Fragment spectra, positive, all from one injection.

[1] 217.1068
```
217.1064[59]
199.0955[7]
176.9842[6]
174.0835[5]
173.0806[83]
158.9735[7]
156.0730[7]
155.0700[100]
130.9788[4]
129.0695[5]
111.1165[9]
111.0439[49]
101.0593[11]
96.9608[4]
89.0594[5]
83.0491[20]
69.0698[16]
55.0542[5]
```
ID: Main product ions: 173.0806 C8H13O4+, 155.0700 C8H11O3+, 111.0439 C6H7O2+, 83.0491 C5H7O+. Ion formula C10H17O5+; adduct and structure open. Confidence 0.99. Elutes at 4.6 min.

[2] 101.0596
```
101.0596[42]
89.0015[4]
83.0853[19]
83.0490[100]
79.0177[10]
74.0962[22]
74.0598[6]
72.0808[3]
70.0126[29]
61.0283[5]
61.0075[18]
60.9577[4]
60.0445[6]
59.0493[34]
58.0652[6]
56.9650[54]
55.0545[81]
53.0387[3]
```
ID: Fragment formulas: 83.0490 C5H7O+, 59.0493 C3H7O+, 55.0545 C4H7+. Ion formula C5H9O2+; adduct and structure open. Possibly formed in the source. Confidence 1.00. Elutes at 4.6 min.

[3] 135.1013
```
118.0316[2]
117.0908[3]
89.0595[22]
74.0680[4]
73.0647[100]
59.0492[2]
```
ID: Main product ions: 89.0595 C4H9O2+, 73.0647 C4H9O+. Ion formula C6H15O3+; adduct and structure open. Class: Organooxygen compounds. Confidence 1.00. Elutes at 4.6 min.

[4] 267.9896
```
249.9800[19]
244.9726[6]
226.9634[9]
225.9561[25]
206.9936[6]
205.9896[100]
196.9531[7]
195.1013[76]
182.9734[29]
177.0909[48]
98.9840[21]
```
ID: No confident match or formula. Elutes at 4.7 min.

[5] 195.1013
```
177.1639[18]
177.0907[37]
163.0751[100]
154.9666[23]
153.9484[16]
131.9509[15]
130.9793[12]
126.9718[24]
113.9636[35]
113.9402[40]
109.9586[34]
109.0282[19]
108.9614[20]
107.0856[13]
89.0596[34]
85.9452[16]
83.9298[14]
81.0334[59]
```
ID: Peaks explained: 163.0751 C10H11O2+, 81.0334 C5H5O+. Ion C11H15O3+, likely [M+H]+ of C11H14O3; structure open. Confidence 0.92. Elutes at 4.7 min.

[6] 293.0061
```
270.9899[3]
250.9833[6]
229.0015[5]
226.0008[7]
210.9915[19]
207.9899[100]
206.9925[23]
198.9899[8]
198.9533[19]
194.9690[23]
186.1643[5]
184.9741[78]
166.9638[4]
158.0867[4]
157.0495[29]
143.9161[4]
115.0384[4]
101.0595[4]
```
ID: No confident match or formula. Elutes at 4.7 min.

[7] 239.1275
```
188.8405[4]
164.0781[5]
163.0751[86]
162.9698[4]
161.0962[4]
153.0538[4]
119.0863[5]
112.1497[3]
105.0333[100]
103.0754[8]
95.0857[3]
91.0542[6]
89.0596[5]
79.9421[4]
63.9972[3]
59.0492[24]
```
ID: Main product ions: 163.0751 C10H11O2+, 105.0333 C7H5O+, 59.0492 C3H7O+. Ion C13H19O4+, likely [M+H]+ of C13H18O4; structure open. Confidence 0.98. Elutes at 4.7 min.
Possible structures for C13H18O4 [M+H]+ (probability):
- 2-[2-(2-methoxyethoxy)ethoxy]-1-phenylethanone, COCCOCCOCC(=O)c1ccccc1 0.14
- 1-(2-hydroxypropoxy)propan-2-yl benzoate, CC(O)COCC(C)OC(=O)c1ccccc1 0.09
- something else 0.77

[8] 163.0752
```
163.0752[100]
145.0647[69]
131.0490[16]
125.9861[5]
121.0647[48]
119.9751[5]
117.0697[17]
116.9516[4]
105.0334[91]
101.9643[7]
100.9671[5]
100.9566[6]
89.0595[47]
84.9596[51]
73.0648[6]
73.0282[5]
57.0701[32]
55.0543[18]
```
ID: Fragments: 145.0647 C10H9O+, 121.0647 C8H9O+, 105.0334 C7H5O+, 55.0543 C4H7+. Ion formula C10H11O2+; adduct and structure open. Possibly formed in the source. Confidence 1.00. Elutes at 4.7 min.

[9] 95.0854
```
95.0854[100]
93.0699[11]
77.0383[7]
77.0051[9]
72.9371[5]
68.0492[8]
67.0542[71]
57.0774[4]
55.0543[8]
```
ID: Ion formula C7H11+; adduct and structure open. Possibly formed in the source. Confidence 1.00. Elutes at 4.7 min.

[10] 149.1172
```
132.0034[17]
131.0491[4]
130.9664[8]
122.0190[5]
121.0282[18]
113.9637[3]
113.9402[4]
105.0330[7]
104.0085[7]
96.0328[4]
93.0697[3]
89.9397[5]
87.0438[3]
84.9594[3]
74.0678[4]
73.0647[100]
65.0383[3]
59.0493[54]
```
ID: Fragment formulas: 73.0647 C4H9O+, 59.0493 C3H7O+. Ion C7H17O3+, likely [M+H]+ of C7H16O3; structure open. Class: Organooxygen compounds. Confidence 0.98. Elutes at 4.7 min.

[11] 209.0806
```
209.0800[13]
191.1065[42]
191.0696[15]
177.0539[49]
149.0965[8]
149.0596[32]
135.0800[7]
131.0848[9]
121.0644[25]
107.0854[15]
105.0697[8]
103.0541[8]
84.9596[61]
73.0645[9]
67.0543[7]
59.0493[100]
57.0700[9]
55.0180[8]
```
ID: Main product ions: 177.0539 C10H9O3+, 149.0596 C9H9O2+, 121.0644 C8H9O+, 59.0493 C3H7O+. Ion formula C11H13O4+; adduct and structure open. Confidence 0.99. Elutes at 4.8 min.

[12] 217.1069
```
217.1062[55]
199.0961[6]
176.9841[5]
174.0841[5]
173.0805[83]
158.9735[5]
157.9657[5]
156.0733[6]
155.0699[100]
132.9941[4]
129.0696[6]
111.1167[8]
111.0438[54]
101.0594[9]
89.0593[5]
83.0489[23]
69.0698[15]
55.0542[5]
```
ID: Fragments: 173.0805 C8H13O4+, 155.0699 C8H11O3+. Ion formula C10H17O5+; adduct and structure open. Confidence 0.99. Elutes at 4.8 min.

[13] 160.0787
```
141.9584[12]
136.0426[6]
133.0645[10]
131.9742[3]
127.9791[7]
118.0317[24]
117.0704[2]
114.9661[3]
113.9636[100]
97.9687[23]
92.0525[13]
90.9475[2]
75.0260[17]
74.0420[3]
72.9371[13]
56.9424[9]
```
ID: No annotation. Elutes at 4.8 min.

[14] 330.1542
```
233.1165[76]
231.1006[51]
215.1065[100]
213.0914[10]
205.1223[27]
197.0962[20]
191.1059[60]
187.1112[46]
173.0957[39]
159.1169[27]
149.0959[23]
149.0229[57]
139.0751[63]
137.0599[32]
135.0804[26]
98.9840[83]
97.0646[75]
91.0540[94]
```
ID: Peaks explained: 215.1065 C14H15O2+, 91.0540 C7H7+. Ion C15H24NO7+, likely [M+NH4]+ of C15H20O7; structure open. Confidence 0.99. Elutes at 4.8 min.

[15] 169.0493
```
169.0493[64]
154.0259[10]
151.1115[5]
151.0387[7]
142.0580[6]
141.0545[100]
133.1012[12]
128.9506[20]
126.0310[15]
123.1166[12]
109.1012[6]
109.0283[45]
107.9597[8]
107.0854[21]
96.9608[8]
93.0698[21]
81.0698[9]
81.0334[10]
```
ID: Peaks explained: 151.0387 C8H7O3+, 141.0545 C7H9O3+, 109.0283 C6H5O2+, 81.0698 C6H9+, 81.0334 C5H5O+. Ion C8H9O4+, likely [M+H]+ of C8H8O4; structure open. Confidence 0.99. Elutes at 4.9 min.
Possible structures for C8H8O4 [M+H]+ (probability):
- 2,6-Dimethoxyquinone, COC1=CC(=O)C=C(OC)C1=O 0.16
- 2,5-Dimethoxy-1,4-benzoquinone, COC1=CC(=O)C(OC)=CC1=O 0.10
- 4,5-dimethoxycyclohexa-3,5-diene-1,2-dione, COC1=CC(=O)C(=O)C=C1OC 0.04
- 3,5-dimethoxycyclohexa-3,5-diene-1,2-dione, COC1=CC(=O)C(=O)C(OC)=C1 0.04
- something else 0.66

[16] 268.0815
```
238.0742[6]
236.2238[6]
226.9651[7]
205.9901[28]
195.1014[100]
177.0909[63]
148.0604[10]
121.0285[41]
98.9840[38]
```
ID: Not annotated. Elutes at 4.9 min.

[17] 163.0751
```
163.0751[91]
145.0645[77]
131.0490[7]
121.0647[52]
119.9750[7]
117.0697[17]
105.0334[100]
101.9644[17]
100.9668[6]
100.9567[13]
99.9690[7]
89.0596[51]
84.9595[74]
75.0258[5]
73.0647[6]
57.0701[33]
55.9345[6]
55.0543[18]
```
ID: Ion formula C10H11O2+; adduct and structure open. Possibly formed in the source. Confidence 1.00. Elutes at 4.9 min.

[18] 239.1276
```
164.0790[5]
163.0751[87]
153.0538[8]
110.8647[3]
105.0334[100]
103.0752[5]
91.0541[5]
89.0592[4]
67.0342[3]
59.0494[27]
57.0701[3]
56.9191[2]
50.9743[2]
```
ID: Fragment formulas: 163.0751 C10H11O2+, 105.0334 C7H5O+. Ion C13H19O4+, likely [M+H]+ of C13H18O4; structure open. Confidence 0.99. Elutes at 4.9 min.
Possible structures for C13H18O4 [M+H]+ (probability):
- 2-[2-(2-methoxyethoxy)ethoxy]-1-phenylethanone, COCCOCCOCC(=O)c1ccccc1 0.14
- 1-(2-hydroxypropoxy)propan-2-yl benzoate, CC(O)COCC(C)OC(=O)c1ccccc1 0.09
- something else 0.77

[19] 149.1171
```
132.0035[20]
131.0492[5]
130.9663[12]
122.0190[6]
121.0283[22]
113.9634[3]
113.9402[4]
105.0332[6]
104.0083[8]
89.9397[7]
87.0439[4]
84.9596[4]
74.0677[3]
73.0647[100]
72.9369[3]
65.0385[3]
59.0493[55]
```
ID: Fragment formulas: 73.0647 C4H9O+, 59.0493 C3H7O+. Ion C7H17O3+, likely [M+H]+ of C7H16O3; structure open. Class: Organooxygen compounds. Confidence 0.98. Elutes at 4.9 min.

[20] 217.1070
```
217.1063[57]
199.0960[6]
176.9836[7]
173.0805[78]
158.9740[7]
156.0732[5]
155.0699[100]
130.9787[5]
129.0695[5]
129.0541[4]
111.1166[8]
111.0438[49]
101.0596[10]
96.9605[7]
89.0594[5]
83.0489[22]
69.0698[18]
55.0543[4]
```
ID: Assigned ions: 173.0805 C8H13O4+, 155.0699 C8H11O3+, 111.0438 C6H7O2+. Ion formula C10H17O5+; adduct and structure open. Confidence 0.99. Elutes at 4.9 min.

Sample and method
Organisms in the study include: Aspergillaceae sp., Meruliaceae sp.
Mass spectrometer: Q Exactive Plus
Preparation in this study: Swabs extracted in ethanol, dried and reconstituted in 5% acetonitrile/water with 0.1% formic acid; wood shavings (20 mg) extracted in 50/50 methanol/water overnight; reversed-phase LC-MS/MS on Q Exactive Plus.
Extract: 50/50 methanol/water
Material: unwetted wood shavings
Dataset: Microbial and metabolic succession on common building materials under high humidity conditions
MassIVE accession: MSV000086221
